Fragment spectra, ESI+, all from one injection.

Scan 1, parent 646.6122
105.069 = 14 = C8H9+
109.101 = 14 = C8H13+
184.207 = 12
250.262 = 12
252.266 = 21 = C17H34N+
255.161 = 12
264.268 = 100 = C18H34N+
265.273 = 13
280.254 = 12
282.279 = 29 = C18H36NO+
282.315 = 12 = C19H40N+
283.271 = 12
299.229 = 12
313.283 = 12
515.267 = 12
628.600 = 12 = C42H78NO2+ (H2O lost)
632.637 = 12
643.452 = 18
Interpretation: Fragments are those of a ceramide. Mass fits Cer 18:1;O2/24:2, C42H79NO3, as [M+H]+. RT = 11.7 min

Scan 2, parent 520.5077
83.090 = 17
109.098 = 12
121.095 = 13
156.983 = 12
210.030 = 12
216.919 = 29
242.282 = 11 = C16H36N+
251.903 = 14
252.264 = 14
259.094 = 11
264.266 = 100 = C18H34N+
265.270 = 28
271.085 = 11
272.173 = 12
280.088 = 12
282.277 = 41 = C18H36NO+
381.332 = 19
480.434 = 13
Interpretation: [M+H-H2O]+ of Cer 18:1;O2/16:0, C34H67NO3 (rule-based lipid annotation). Double-bond positions are not determined. RT = 12.6 min

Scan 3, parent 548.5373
82.944 = 40
87.040 = 34
174.054 = 36
252.268 = 76 = C17H34N+
264.267 = 100 = C18H34N+
265.263 = 32
280.260 = 45
282.276 = 30 = C18H36NO+
293.151 = 28
296.250 = 26
361.842 = 32
377.249 = 35
395.453 = 27
490.313 = 30
492.459 = 32
507.402 = 37
532.527 = 58
546.500 = 27
Interpretation: Cer 18:1;O2/18:0, C36H71NO3, [M+H-H2O]+; ceramide by its class-specific fragments. RT = 11.3 min

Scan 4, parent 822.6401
89.061 = 9
90.969 = 6
115.075 = 7 = C6H11O2+
157.128 = 6
159.128 = 6
162.993 = 6
184.074 = 6
186.119 = 7
200.107 = 5 = C13H14NO+
223.092 = 6
273.180 = 7
284.909 = 5
309.196 = 7
484.328 = 6
522.388 = 6 = C27H57NO6P+
649.474 = 7
785.489 = 6
822.639 = 100 = C48H89NO7P+ precursor
Interpretation: ether phosphatidylcholine; PC O-40:5; C48H88NO7P; [M+H]+. RT = 12.4 min

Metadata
Species named by the depositors: Homo sapiens
Instrument: maXis
Preparation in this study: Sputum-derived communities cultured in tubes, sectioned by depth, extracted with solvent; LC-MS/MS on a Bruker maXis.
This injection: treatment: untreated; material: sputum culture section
Dataset: 3D WinCF Tubes
Repository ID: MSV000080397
